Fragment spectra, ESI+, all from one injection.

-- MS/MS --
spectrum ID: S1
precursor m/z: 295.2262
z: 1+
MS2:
(55.0187,17) = C3H3O+;
(55.0550,44) = C4H7+;
(67.0549,85) = C5H7+;
(69.0706,31) = C5H9+;
(71.0862,41) = C5H11+;
(79.0548,45) = C6H7+;
(81.0340,28) = C5H5O+;
(81.0704,58) = C6H9+;
(83.0497,20) = C5H7O+;
(83.0859,23) = C6H11+;
(91.0546,26) = C7H7+;
(93.0703,50) = C7H9+;
(95.0496,27) = C6H7O+;
(95.0859,40) = C7H11+;
(97.0649,11) = C6H9O+ loss of C12H22O2;
(97.1014,15) = C7H13+ loss of C11H18O3;
(99.0808,29) = C6H11O+ loss of C12H20O2;
(105.0701,20) = C8H9+ loss of C10H22O3;
(107.0858,26) = C8H11+ loss of C10H20O3;
(109.0649,8) = C7H9O+ loss of C11H22O2;
(109.1012,21) = C8H13+ loss of C10H18O3;
(111.0807,17) = C7H11O+ loss of C11H20O2;
(119.0853,10) = C9H11+ loss of C9H20O3;
(121.1014,17) = C9H13+ loss of C9H18O3;
(123.0803,8) = C8H11O+ loss of C10H20O2;
(133.1010,20) = C10H13+ loss of C8H18O3;
(135.1165,18) = C10H15+ loss of C8H16O3;
(147.1165,10) = C11H15+ loss of C7H16O3;
(151.1117,32) = C10H15O+ loss of C8H16O2;
(161.1321,12) = C12H17+ loss of C6H14O3;
(165.1271,9) = C11H17O+ loss of C7H14O2;
(175.1480,8) = C13H19+ loss of C5H12O3;
(179.1427,14) = C12H19O+ loss of C6H12O2;
(259.2047,8);
(277.2158,100) = C18H29O2+ loss of H2O;
(295.2263,75) = precursor
Result: Composition C18H31O3+; not identified further. Confidence 1.00. Collision energy 27.5.

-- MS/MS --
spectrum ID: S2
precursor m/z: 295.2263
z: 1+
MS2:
(53.0394,6) = C4H5+;
(55.0186,4) = C3H3O+;
(55.0550,22) = C4H7+;
(57.0706,10) = C4H9+;
(67.0549,27) = C5H7+;
(69.0706,16) = C5H9+;
(70.0295,6);
(79.0548,20) = C6H7+;
(81.0340,19) = C5H5O+;
(81.0705,29) = C6H9+;
(83.0496,10) = C5H7O+;
(83.0860,9) = C6H11+;
(85.1017,16) = C6H13+;
(91.0547,12) = C7H7+;
(93.0703,18) = C7H9+;
(95.0496,19) = C6H7O+;
(95.0860,16) = C7H11+;
(97.0650,4) = C6H9O+ loss of C12H22O2;
(97.1014,7) = C7H13+ loss of C11H18O3;
(105.0701,9) = C8H9+ loss of C10H22O3;
(107.0860,11) = C8H11+ loss of C10H20O3;
(109.0649,5) = C7H9O+ loss of C11H22O2;
(109.1014,9) = C8H13+ loss of C10H18O3;
(113.0963,16) = C7H13O+ loss of C11H18O2;
(119.0859,6) = C9H11+ loss of C9H20O3;
(121.1012,6) = C9H13+ loss of C9H18O3;
(125.0963,5) = C8H13O+ loss of C10H18O2;
(133.1011,5) = C10H13+ loss of C8H18O3;
(135.1166,3) = C10H15+ loss of C8H16O3;
(147.1166,4) = C11H15+ loss of C7H16O3;
(149.0962,5) = C10H13O+ loss of C8H18O2;
(151.1116,7) = C10H15O+ loss of C8H16O2;
(165.1273,28) = C11H17O+ loss of C7H14O2;
(179.1429,3) = C12H19O+ loss of C6H12O2;
(277.2160,56) = C18H29O2+ loss of H2O;
(295.2264,100) = precursor
Result: Composition C18H31O3+; not identified further. Confidence 1.00. Collision energy 27.5.

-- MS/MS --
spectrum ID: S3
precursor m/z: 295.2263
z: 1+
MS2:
(55.0186,44) = C3H3O+;
(55.0550,58) = C4H7+;
(57.0706,12) = C4H9+;
(67.0549,85) = C5H7+;
(69.0706,38) = C5H9+;
(70.0522,14);
(71.0862,25) = C5H11+;
(79.0548,52) = C6H7+;
(81.0340,27) = C5H5O+;
(81.0705,74) = C6H9+;
(83.0495,16) = C5H7O+;
(83.0862,24) = C6H11+;
(91.0547,45) = C7H7+;
(93.0703,60) = C7H9+;
(95.0495,21) = C6H7O+;
(95.0859,56) = C7H11+;
(97.0652,20) = C6H9O+ loss of C12H22O2;
(97.1014,19) = C7H13+ loss of C11H18O3;
(99.0806,23) = C6H11O+ loss of C12H20O2;
(105.0700,25) = C8H9+ loss of C10H22O3;
(107.0859,31) = C8H11+ loss of C10H20O3;
(109.0647,11) = C7H9O+ loss of C11H22O2;
(109.1013,26) = C8H13+ loss of C10H18O3;
(111.0804,33) = C7H11O+ loss of C11H20O2;
(113.0965,11) = C7H13O+ loss of C11H18O2;
(119.0857,27) = C9H11+ loss of C9H20O3;
(121.1012,28) = C9H13+ loss of C9H18O3;
(133.1006,24) = C10H13+ loss of C8H18O3;
(135.1166,17) = C10H15+ loss of C8H16O3;
(147.1163,23) = C11H15+ loss of C7H16O3;
(149.1323,13) = C11H17+ loss of C7H14O3;
(151.1113,25) = C10H15O+ loss of C8H16O2;
(161.1322,13) = C12H17+ loss of C6H14O3;
(165.1272,23) = C11H17O+ loss of C7H14O2;
(277.2158,100) = C18H29O2+ loss of H2O;
(295.2262,54) = precursor
Result: Composition C18H31O3+; not identified further. Confidence 1.00. Collision energy 27.5.

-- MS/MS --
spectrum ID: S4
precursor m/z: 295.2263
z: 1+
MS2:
(55.0186,11) = C3H3O+;
(55.0550,56) = C4H7+;
(67.0549,100) = C5H7+;
(69.0706,44) = C5H9+;
(71.0497,11) = C4H7O+;
(71.0862,88) = C5H11+;
(79.0548,72) = C6H7+;
(81.0340,24) = C5H5O+;
(81.0705,80) = C6H9+;
(83.0496,23) = C5H7O+;
(83.0860,35) = C6H11+;
(85.0653,12) = C5H9O+;
(91.0546,44) = C7H7+;
(93.0703,82) = C7H9+;
(95.0495,23) = C6H7O+;
(95.0859,56) = C7H11+;
(97.0651,15) = C6H9O+ loss of C12H22O2;
(97.1015,23) = C7H13+ loss of C11H18O3;
(99.0808,67) = C6H11O+ loss of C12H20O2;
(105.0701,42) = C8H9+ loss of C10H22O3;
(107.0857,45) = C8H11+ loss of C10H20O3;
(109.1014,27) = C8H13+ loss of C10H18O3;
(119.0855,23) = C9H11+ loss of C9H20O3;
(121.1013,33) = C9H13+ loss of C9H18O3;
(125.0962,19) = C8H13O+ loss of C10H18O2;
(133.1016,19) = C10H13+ loss of C8H18O3;
(135.1168,29) = C10H15+ loss of C8H16O3;
(145.1010,18) = C11H13+ loss of C7H18O3;
(147.1172,20) = C11H15+ loss of C7H16O3;
(149.1326,14) = C11H17+ loss of C7H14O3;
(151.1116,52) = C10H15O+ loss of C8H16O2;
(161.1322,24) = C12H17+ loss of C6H14O3;
(163.1113,24) = C11H15O+ loss of C7H16O2;
(179.1425,28) = C12H19O+ loss of C6H12O2;
(259.2050,15);
(277.2161,100) = C18H29O2+ loss of H2O
Result: Composition C18H31O3+; not identified further. Confidence 1.00. Collision energy 27.5.

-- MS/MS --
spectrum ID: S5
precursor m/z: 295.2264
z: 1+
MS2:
(53.0394,9) = C4H5+;
(55.0550,30) = C4H7+;
(57.0708,32) = C4H9+;
(67.0550,41) = C5H7+;
(69.0706,29) = C5H9+;
(79.0548,37) = C6H7+;
(81.0341,25) = C5H5O+;
(81.0705,42) = C6H9+;
(83.0496,18) = C5H7O+;
(83.0861,14) = C6H11+;
(85.1017,80) = C6H13+;
(91.0547,32) = C7H7+;
(93.0702,29) = C7H9+;
(95.0495,25) = C6H7O+;
(95.0860,39) = C7H11+;
(97.1014,12) = C7H13+ loss of C11H18O3;
(105.0699,21) = C8H9+ loss of C10H22O3;
(107.0494,19) = C7H7O+ loss of C11H24O2;
(107.0858,19) = C8H11+ loss of C10H20O3;
(109.0650,8) = C7H9O+ loss of C11H22O2;
(109.1015,8) = C8H13+ loss of C10H18O3;
(113.0963,100) = C7H13O+ loss of C11H18O2;
(119.0859,11) = C9H11+ loss of C9H20O3;
(121.1015,11) = C9H13+ loss of C9H18O3;
(131.0857,7) = C10H11+ loss of C8H20O3;
(133.1010,9) = C10H13+ loss of C8H18O3;
(147.1172,13) = C11H15+ loss of C7H16O3;
(149.0959,16) = C10H13O+ loss of C8H18O2;
(149.1326,7) = C11H17+ loss of C7H14O3;
(151.1118,8) = C10H15O+ loss of C8H16O2;
(163.1115,17) = C11H15O+ loss of C7H16O2;
(165.1273,66) = C11H17O+ loss of C7H14O2;
(175.1113,7);
(259.2061,7) = C18H27O+ loss of 2 H2O;
(277.2160,70) = C18H29O2+ loss of H2O;
(295.2270,79) = precursor
Result: Composition C18H31O3+; not identified further. Confidence 1.00. Collision energy 27.5.
Ranked candidates for C18H30O3 [M+H]+: 8-(5-hexylfuran-2-yl)octanoic acid, CCCCCCc1ccc(CCCCCCCC(=O)O)o1 23%; something else 77%

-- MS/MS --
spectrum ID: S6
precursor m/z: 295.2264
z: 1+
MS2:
(55.0187,86) = C3H3O+;
(55.0550,36) = C4H7+;
(57.0706,9) = C4H9+;
(67.0551,46) = C5H7+;
(69.0705,17) = C5H9+;
(71.0861,21) = C5H11+;
(79.0549,30) = C6H7+;
(81.0340,9) = C5H5O+;
(81.0705,51) = C6H9+;
(83.0497,19) = C5H7O+;
(83.0861,27) = C6H11+;
(91.0547,27) = C7H7+;
(93.0704,36) = C7H9+;
(95.0497,15) = C6H7O+;
(95.0859,36) = C7H11+;
(97.0652,31) = C6H9O+ loss of C12H22O2;
(99.0808,16) = C6H11O+ loss of C12H20O2;
(105.0702,24) = C8H9+ loss of C10H22O3;
(107.0856,20) = C8H11+ loss of C10H20O3;
(109.1015,18) = C8H13+ loss of C10H18O3;
(111.0808,82) = C7H11O+ loss of C11H20O2;
(119.0859,15) = C9H11+ loss of C9H20O3;
(121.1017,15) = C9H13+ loss of C9H18O3;
(133.1012,34) = C10H13+ loss of C8H18O3;
(135.1167,14) = C10H15+ loss of C8H16O3;
(147.1166,18) = C11H15+ loss of C7H16O3;
(149.0962,11) = C10H13O+ loss of C8H18O2;
(149.1324,12) = C11H17+ loss of C7H14O3;
(151.1115,21) = C10H15O+ loss of C8H16O2;
(161.1325,13) = C12H17+ loss of C6H14O3;
(165.1273,26) = C11H17O+ loss of C7H14O2;
(179.1436,19) = C12H19O+ loss of C6H12O2;
(249.2215,9) = C17H29O+ loss of CH2O2;
(259.2056,10) = C18H27O+ loss of 2 H2O;
(277.2161,100) = C18H29O2+ loss of H2O;
(295.2268,43) = precursor
Result: Composition C18H31O3+; not identified further. Confidence 1.00. Collision energy 27.5.

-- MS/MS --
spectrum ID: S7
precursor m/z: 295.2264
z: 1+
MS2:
(55.0187,17) = C3H3O+;
(55.0550,36) = C4H7+;
(57.0707,25) = C4H9+;
(67.0549,56) = C5H7+;
(69.0706,28) = C5H9+;
(69.8957,14);
(79.0548,36) = C6H7+;
(81.0340,25) = C5H5O+;
(81.0705,59) = C6H9+;
(83.0497,18) = C5H7O+;
(83.0861,17) = C6H11+;
(85.1017,63) = C6H13+;
(91.0547,36) = C7H7+;
(93.0703,41) = C7H9+;
(95.0496,31) = C6H7O+;
(95.0859,39) = C7H11+;
(97.0653,11) = C6H9O+ loss of C12H22O2;
(97.1016,15) = C7H13+ loss of C11H18O3;
(105.0703,27) = C8H9+ loss of C10H22O3;
(107.0493,16) = C7H7O+ loss of C11H24O2;
(107.0857,21) = C8H11+ loss of C10H20O3;
(109.1014,19) = C8H13+ loss of C10H18O3;
(111.0808,9) = C7H11O+ loss of C11H20O2;
(113.0963,71) = C7H13O+ loss of C11H18O2;
(119.0857,17) = C9H11+ loss of C9H20O3;
(121.1013,14) = C9H13+ loss of C9H18O3;
(125.0962,9) = C8H13O+ loss of C10H18O2;
(133.1009,20) = C10H13+ loss of C8H18O3;
(147.1166,14) = C11H15+ loss of C7H16O3;
(149.0961,15) = C10H13O+ loss of C8H18O2;
(151.1117,16) = C10H15O+ loss of C8H16O2;
(163.1122,12) = C11H15O+ loss of C7H16O2;
(165.1273,58) = C11H17O+ loss of C7H14O2;
(259.2055,11) = C18H27O+ loss of 2 H2O;
(277.2158,68) = C18H29O2+ loss of H2O;
(295.2263,100) = precursor
Result: Composition C18H31O3+; not identified further. Confidence 1.00. Collision energy 27.5.
Ranked candidates for C18H30O3 [M+H]+: 8-(5-hexylfuran-2-yl)octanoic acid, CCCCCCc1ccc(CCCCCCCC(=O)O)o1 23%; something else 77%

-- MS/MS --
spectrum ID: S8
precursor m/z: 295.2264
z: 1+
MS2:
(55.0186,44) = C3H3O+;
(55.0550,68) = C4H7+;
(57.0707,16) = C4H9+;
(67.0550,85) = C5H7+;
(69.0706,47) = C5H9+;
(71.0861,29) = C5H11+;
(79.0548,69) = C6H7+;
(81.0341,14) = C5H5O+;
(81.0705,90) = C6H9+;
(83.0497,24) = C5H7O+;
(83.0862,40) = C6H11+;
(85.1017,13) = C6H13+;
(91.0548,51) = C7H7+;
(93.0703,79) = C7H9+;
(95.0497,21) = C6H7O+;
(95.0859,56) = C7H11+;
(97.0654,14) = C6H9O+ loss of C12H22O2;
(97.1016,18) = C7H13+ loss of C11H18O3;
(99.0808,23) = C6H11O+ loss of C12H20O2;
(105.0701,38) = C8H9+ loss of C10H22O3;
(107.0857,34) = C8H11+ loss of C10H20O3;
(109.1015,36) = C8H13+ loss of C10H18O3;
(111.0808,42) = C7H11O+ loss of C11H20O2;
(119.0856,27) = C9H11+ loss of C9H20O3;
(121.1016,27) = C9H13+ loss of C9H18O3;
(131.0854,11) = C10H11+ loss of C8H20O3;
(133.1009,26) = C10H13+ loss of C8H18O3;
(135.1166,28) = C10H15+ loss of C8H16O3;
(147.1172,14) = C11H15+ loss of C7H16O3;
(149.1328,19) = C11H17+ loss of C7H14O3;
(151.1118,21) = C10H15O+ loss of C8H16O2;
(161.1327,12) = C12H17+ loss of C6H14O3;
(165.1273,29) = C11H17O+ loss of C7H14O2;
(259.2056,16) = C18H27O+ loss of 2 H2O;
(277.2160,100) = C18H29O2+ loss of H2O;
(295.2266,78) = precursor
Result: Composition C18H31O3+; not identified further. Confidence 1.00. Collision energy 27.5.

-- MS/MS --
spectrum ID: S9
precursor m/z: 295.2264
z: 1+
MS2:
(55.0187,36) = C3H3O+;
(55.0551,73) = C4H7+;
(67.0550,100) = C5H7+;
(69.0706,36) = C5H9+;
(71.0862,38) = C5H11+;
(79.0549,64) = C6H7+;
(81.0341,29) = C5H5O+;
(81.0705,87) = C6H9+;
(83.0498,22) = C5H7O+;
(83.0860,32) = C6H11+;
(91.0548,48) = C7H7+;
(93.0703,74) = C7H9+;
(95.0497,29) = C6H7O+;
(95.0858,50) = C7H11+;
(97.0654,17) = C6H9O+ loss of C12H22O2;
(97.1016,26) = C7H13+ loss of C11H18O3;
(99.0807,27) = C6H11O+ loss of C12H20O2;
(105.0702,38) = C8H9+ loss of C10H22O3;
(107.0858,48) = C8H11+ loss of C10H20O3;
(109.0651,12) = C7H9O+ loss of C11H22O2;
(109.1012,27) = C8H13+ loss of C10H18O3;
(111.0805,34) = C7H11O+ loss of C11H20O2;
(117.0699,13) = C9H9+ loss of C9H22O3;
(119.0856,26) = C9H11+ loss of C9H20O3;
(121.1015,19) = C9H13+ loss of C9H18O3;
(131.0858,13) = C10H11+ loss of C8H20O3;
(133.1011,27) = C10H13+ loss of C8H18O3;
(135.1167,22) = C10H15+ loss of C8H16O3;
(147.1164,21) = C11H15+ loss of C7H16O3;
(149.1322,18) = C11H17+ loss of C7H14O3;
(151.1117,39) = C10H15O+ loss of C8H16O2;
(161.1324,16) = C12H17+ loss of C6H14O3;
(165.1269,17) = C11H17O+ loss of C7H14O2;
(259.2049,16);
(277.2160,100) = C18H29O2+ loss of H2O;
(295.2269,42) = precursor
Result: Composition C18H31O3+; not identified further. Confidence 1.00. Collision energy 27.5.

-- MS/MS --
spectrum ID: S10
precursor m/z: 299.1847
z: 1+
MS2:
(53.0393,16) = C4H5+;
(55.0551,56) = C4H7+;
(57.0342,29) = C3H5O+;
(67.0550,88) = C5H7+;
(69.0704,18) = C5H9+;
(79.0548,92) = C6H7+;
(81.0341,29) = C5H5O+;
(81.0705,80) = C6H9+;
(83.0495,24) = C5H7O+;
(83.0861,31) = C6H11+;
(91.0546,76) = C7H7+;
(93.0704,100) = C7H9+;
(95.0496,35) = C6H7O+;
(95.0860,44) = C7H11+;
(99.0080,19) = C4H3O3+;
(105.0701,69) = C8H9+ loss of C8H18O5;
(107.0858,33) = C8H11+ loss of C8H16O5;
(109.0650,16) = C7H9O+ loss of C9H18O4;
(109.1013,24) = C8H13+ loss of C8H14O5;
(111.0444,17) = C6H7O2+ loss of C10H20O3;
(117.0702,22) = C9H9+ loss of C7H18O5;
(119.0857,46) = C9H11+ loss of C7H16O5;
(129.0697,20) = C10H9+ loss of C6H18O5;
(131.0856,15) = C10H11+ loss of C6H16O5;
(133.1011,31) = C10H13+ loss of C6H14O5;
(143.0852,18) = C11H11+ loss of C5H16O5;
(145.1013,19) = C11H13+ loss of C5H14O5;
(147.1164,36) = C11H15+ loss of C5H12O5;
(161.0965,31) = C11H13O+ loss of C5H14O4;
(161.1327,16) = C12H17+ loss of C4H10O5;
(171.1165,40) = C13H15+ loss of C3H12O5;
(195.0649,27);
(207.1389,20) = C13H19O2+ loss of C3H8O3;
(225.1116,16) = C12H17O4+ loss of C4H10O;
(281.1748,33) = C16H25O4+ loss of H2O;
(284.0676,30)
Result: Composition C16H27O5+; not identified further. Confidence 0.99. Collision energy 27.5.

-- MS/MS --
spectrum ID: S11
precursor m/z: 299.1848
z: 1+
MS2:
(57.0342,20) = C3H5O+;
(61.0293,29) = C2H5O2+;
(67.0549,37) = C5H7+;
(69.0342,79) = C4H5O+;
(69.0706,27) = C5H9+;
(70.0543,29);
(71.0498,54) = C4H7O+;
(79.0547,27) = C6H7+;
(81.0341,20) = C5H5O+;
(81.0704,37) = C6H9+;
(83.0495,28) = C5H7O+;
(85.0291,40) = C4H5O2+;
(87.0446,27) = C4H7O2+;
(91.0395,42) = C3H7O3+;
(91.0546,34) = C7H7+;
(93.0702,65) = C7H9+;
(95.0495,34) = C6H7O+;
(95.0858,39) = C7H11+;
(97.0287,38) = C5H5O2+;
(105.0700,53) = C8H9+ loss of C8H18O5;
(107.0858,27) = C8H11+ loss of C8H16O5;
(109.1014,100) = C8H13+ loss of C8H14O5;
(111.0442,32) = C6H7O2+ loss of C10H20O3;
(115.0391,26) = C5H7O3+ loss of C11H20O2;
(119.0856,36) = C9H11+ loss of C7H16O5;
(121.1013,23) = C9H13+ loss of C7H14O5;
(123.0442,38) = C7H7O2+ loss of C9H20O3;
(127.1117,52) = C8H15O+ loss of C8H12O4;
(131.0856,31) = C10H11+ loss of C6H16O5;
(141.1270,40) = C9H17O+ loss of C7H10O4;
(147.1169,25) = C11H15+ loss of C5H12O5;
(159.0651,34) = C7H11O4+ loss of C9H16O;
(177.0911,20);
(263.1635,23);
(281.1745,21) = C16H25O4+ loss of H2O;
(299.1860,22) = precursor
Result: Composition C16H27O5+; not identified further. Confidence 0.98. Collision energy 27.5.

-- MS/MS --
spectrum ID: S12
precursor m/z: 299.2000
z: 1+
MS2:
(55.0549,4);
(67.0549,5) = C5H7+;
(79.0549,6) = C6H7+;
(81.0705,5) = C6H9+;
(83.0860,3);
(91.0547,28) = C7H7+;
(93.0703,6) = C7H9+;
(95.0858,5) = C7H11+;
(105.0701,16) = C8H9+ loss of C12H18O2;
(107.0856,8) = C8H11+ loss of C12H16O2;
(116.0623,7);
(119.0492,8) = C8H7O+ loss of C12H20O;
(119.0856,15) = C9H11+ loss of C11H16O2;
(121.1013,7) = C9H13+ loss of C11H14O2;
(129.0699,10) = C10H9+ loss of C10H18O2;
(131.0855,46) = C10H11+ loss of C10H16O2;
(133.1013,4);
(149.0960,4);
(157.1011,5) = C12H13+ loss of C8H14O2;
(159.0803,100) = C11H11O+ loss of C9H16O;
(169.1009,3);
(171.1167,6) = C13H15+ loss of C7H12O2;
(189.1272,4);
(199.1111,5) = C14H15O+ loss of C6H12O;
(225.1272,3);
(281.1905,21) = C20H25O+ loss of H2O;
(299.2002,42) = precursor
Result: Composition C20H27O2+; not identified further. Confidence 1.00. Collision energy 27.5.

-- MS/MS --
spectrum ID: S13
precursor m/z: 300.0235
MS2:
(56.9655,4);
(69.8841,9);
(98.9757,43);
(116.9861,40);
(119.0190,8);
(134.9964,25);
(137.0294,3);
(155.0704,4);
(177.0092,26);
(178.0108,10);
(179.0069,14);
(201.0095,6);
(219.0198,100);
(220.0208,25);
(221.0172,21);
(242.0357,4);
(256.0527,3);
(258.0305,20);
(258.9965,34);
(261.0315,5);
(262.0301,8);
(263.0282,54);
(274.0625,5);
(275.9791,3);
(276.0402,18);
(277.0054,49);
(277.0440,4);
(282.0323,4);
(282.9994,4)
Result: Unknown. Collision energy 27.5.

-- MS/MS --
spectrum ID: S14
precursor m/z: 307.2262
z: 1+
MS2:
(55.0186,26) = C3H3O+;
(55.0550,31) = C4H7+;
(67.0549,49) = C5H7+;
(69.0705,22) = C5H9+;
(69.9889,12);
(79.0548,51) = C6H7+;
(81.0704,56) = C6H9+;
(83.0861,15) = C6H11+;
(91.0546,38) = C7H7+;
(93.0703,41) = C7H9+;
(95.0495,33) = C6H7O+;
(95.0859,29) = C7H11+;
(97.0652,27) = C6H9O+;
(97.1014,16) = C7H13+;
(105.0701,39) = C8H9+;
(107.0495,17) = C7H7O+;
(107.0857,60) = C8H11+;
(109.0650,17) = C7H9O+ loss of C12H22O2;
(109.1013,16) = C8H13+ loss of C11H18O3;
(117.0699,11) = C9H9+ loss of C10H22O3;
(119.0856,29) = C9H11+ loss of C10H20O3;
(121.1012,16) = C9H13+ loss of C10H18O3;
(123.0804,11) = C8H11O+ loss of C11H20O2;
(125.0962,17) = C8H13O+ loss of C11H18O2;
(131.0854,16) = C10H11+ loss of C9H20O3;
(133.1009,22) = C10H13+ loss of C9H18O3;
(135.0800,12) = C9H11O+ loss of C10H20O2;
(145.1010,19) = C11H13+ loss of C8H18O3;
(147.1167,14) = C11H15+ loss of C8H16O3;
(149.0960,28) = C10H13O+ loss of C9H18O2;
(159.1166,15) = C12H15+ loss of C7H16O3;
(163.1117,16) = C11H15O+ loss of C8H16O2;
(203.1275,12);
(257.1897,11) = C18H25O+ loss of CH6O2;
(275.2001,100) = C18H27O2+ loss of CH4O;
(307.2263,36) = precursor
Result: Composition C19H31O3+; not identified further. Confidence 1.00. Collision energy 27.5.

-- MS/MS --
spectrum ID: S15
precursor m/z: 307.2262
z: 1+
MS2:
(53.0394,5) = C4H5+;
(55.0186,5) = C3H3O+;
(55.0550,13) = C4H7+;
(67.0549,23) = C5H7+;
(69.0706,12) = C5H9+;
(79.0548,36) = C6H7+;
(81.0340,5) = C5H5O+;
(81.0704,100) = C6H9+;
(83.0861,10) = C6H11+;
(91.0546,18) = C7H7+;
(93.0703,18) = C7H9+;
(95.0496,10) = C6H7O+;
(95.0859,14) = C7H11+;
(97.0653,5) = C6H9O+;
(105.0701,19) = C8H9+;
(107.0492,7) = C7H7O+;
(107.0858,13) = C8H11+;
(109.0650,41) = C7H9O+ loss of C12H22O2;
(109.1013,7) = C8H13+ loss of C11H18O3;
(117.0701,4) = C9H9+ loss of C10H22O3;
(119.0855,15) = C9H11+ loss of C10H20O3;
(121.1013,9) = C9H13+ loss of C10H18O3;
(123.0806,9) = C8H11O+ loss of C11H20O2;
(131.0854,6) = C10H11+ loss of C9H20O3;
(133.1012,14) = C10H13+ loss of C9H18O3;
(135.1167,5) = C10H15+ loss of C9H16O3;
(137.0964,5) = C9H13O+ loss of C10H18O2;
(145.1009,8) = C11H13+ loss of C8H18O3;
(147.1167,13) = C11H15+ loss of C8H16O3;
(149.0958,6) = C10H13O+ loss of C9H18O2;
(149.1323,5) = C11H17+ loss of C8H14O3;
(159.1169,6) = C12H15+ loss of C7H16O3;
(163.1117,5) = C11H15O+ loss of C8H16O2;
(257.1896,5) = C18H25O+ loss of CH6O2;
(275.2002,42) = C18H27O2+ loss of CH4O;
(307.2270,17) = precursor
Result: Composition C19H31O3+; not identified further. Confidence 1.00. Collision energy 27.5.

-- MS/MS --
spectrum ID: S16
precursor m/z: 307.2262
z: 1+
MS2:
(55.0186,20) = C3H3O+;
(55.0550,32) = C4H7+;
(67.0550,58) = C5H7+;
(69.0705,22) = C5H9+;
(79.0548,63) = C6H7+;
(81.0704,63) = C6H9+;
(83.0860,21) = C6H11+;
(91.0546,40) = C7H7+;
(93.0703,42) = C7H9+;
(95.0495,19) = C6H7O+;
(95.0860,33) = C7H11+;
(97.0651,24) = C6H9O+;
(97.1015,16) = C7H13+;
(105.0701,46) = C8H9+;
(107.0493,23) = C7H7O+;
(107.0857,51) = C8H11+;
(109.0650,19) = C7H9O+ loss of C12H22O2;
(109.1015,17) = C8H13+ loss of C11H18O3;
(117.0699,11) = C9H9+ loss of C10H22O3;
(119.0857,28) = C9H11+ loss of C10H20O3;
(121.1012,19) = C9H13+ loss of C10H18O3;
(123.0807,12) = C8H11O+ loss of C11H20O2;
(125.0961,13) = C8H13O+ loss of C11H18O2;
(131.0855,19) = C10H11+ loss of C9H20O3;
(133.1011,24) = C10H13+ loss of C9H18O3;
(135.0805,12) = C9H11O+ loss of C10H20O2;
(135.1165,12) = C10H15+ loss of C9H16O3;
(145.1009,19) = C11H13+ loss of C8H18O3;
(147.1164,17) = C11H15+ loss of C8H16O3;
(149.0961,24) = C10H13O+ loss of C9H18O2;
(159.1166,14) = C12H15+ loss of C7H16O3;
(163.1112,14) = C11H15O+ loss of C8H16O2;
(203.1271,12);
(257.1886,18);
(275.2001,100) = C18H27O2+ loss of CH4O;
(307.2257,32) = precursor
Result: Composition C19H31O3+; not identified further. Confidence 1.00. Collision energy 27.5.
Ranked candidates for C19H30O3 [M+H]+: CCC=CCC1C(=O)C=CC1CCCCCCCC(=O)OC 10%; something else 90%

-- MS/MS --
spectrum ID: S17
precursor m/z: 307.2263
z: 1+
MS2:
(55.0551,19) = C4H7+;
(67.0550,28) = C5H7+;
(69.0706,13) = C5H9+;
(71.0498,10) = C4H7O+;
(76.0222,14);
(79.0548,28) = C6H7+;
(81.0704,34) = C6H9+;
(83.0861,9) = C6H11+;
(91.0546,44) = C7H7+;
(93.0704,33) = C7H9+;
(95.0496,10) = C6H7O+;
(95.0859,23) = C7H11+;
(97.0652,12) = C6H9O+;
(105.0702,47) = C8H9+;
(107.0858,21) = C8H11+;
(109.0650,22) = C7H9O+ loss of C12H22O2;
(109.1013,15) = C8H13+ loss of C11H18O3;
(117.0700,11) = C9H9+ loss of C10H22O3;
(119.0856,35) = C9H11+ loss of C10H20O3;
(121.0650,9) = C8H9O+ loss of C11H22O2;
(121.1012,15) = C9H13+ loss of C10H18O3;
(123.0803,13) = C8H11O+ loss of C11H20O2;
(131.0855,15) = C10H11+ loss of C9H20O3;
(133.1010,29) = C10H13+ loss of C9H18O3;
(135.0802,10) = C9H11O+ loss of C10H20O2;
(137.0957,11) = C9H13O+ loss of C10H18O2;
(145.1010,16) = C11H13+ loss of C8H18O3;
(147.1167,24) = C11H15+ loss of C8H16O3;
(151.1116,16) = C10H15O+ loss of C9H16O2;
(159.1167,10) = C12H15+ loss of C7H16O3;
(163.1116,10) = C11H15O+ loss of C8H16O2;
(165.1273,10) = C11H17O+ loss of C8H14O2;
(239.1804,10) = C18H23+ loss of CH8O3;
(257.1898,12) = C18H25O+ loss of CH6O2;
(275.2002,55) = C18H27O2+ loss of CH4O;
(307.2261,100) = precursor
Result: Composition C19H31O3+; not identified further. Confidence 1.00. Collision energy 27.5.
Ranked candidates for C19H30O3 [M+H]+: CCC=CCC1C(=O)C=CC1CCCCCCCC(=O)OC 10%; something else 90%

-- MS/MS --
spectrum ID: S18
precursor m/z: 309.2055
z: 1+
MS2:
(55.0186,8) = C3H3O+;
(55.0550,6) = C4H7+;
(57.0343,43) = C3H5O+;
(67.0551,30) = C5H7+;
(69.0708,3);
(79.0549,18) = C6H7+;
(81.0705,14) = C6H9+;
(83.0861,4) = C6H11+;
(85.0654,35) = C5H9O+;
(91.0546,13) = C7H7+;
(93.0704,13) = C7H9+;
(95.0496,42) = C6H7O+;
(95.0859,8) = C7H11+;
(105.0700,11) = C8H9+;
(107.0494,4) = C7H7O+;
(107.0855,12) = C8H11+;
(109.0650,45) = C7H9O+;
(113.0599,100) = C6H9O2+ loss of C12H20O2;
(117.0700,8) = C9H9+ loss of C9H20O4;
(119.0858,5) = C9H11+ loss of C9H18O4;
(129.0696,3);
(131.0855,9) = C10H11+ loss of C8H18O4;
(133.1011,5) = C10H13+ loss of C8H16O4;
(135.0803,35) = C9H11O+ loss of C9H18O3;
(135.1161,3);
(145.1006,7) = C11H13+ loss of C7H16O4;
(147.0810,3);
(149.0955,3);
(159.1173,4) = C12H15+ loss of C6H14O4;
(161.0962,7) = C11H13O+ loss of C7H16O3;
(163.1120,3);
(217.1587,10) = C15H21O+ loss of C3H8O3;
(273.1849,9) = C18H25O2+ loss of 2 H2O;
(291.1950,38) = C18H27O3+ loss of H2O
Result: Composition C18H29O4+; not identified further. Confidence 0.97. Collision energy 27.5.
Ranked candidates for C18H28O4 [M+H]+: 9-L1-PhytoP (LMFA02030005), CCC1=C(C=CC(O)CCCCCCCC(=O)O)CCC1=O 11%; something else 89%

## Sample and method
Organism listed for the study: Bombax ceiba
Acquired on: Q Exactive
Dataset: Reference metabolome of Bombax ceiba, several tissues, redundant spectra removed
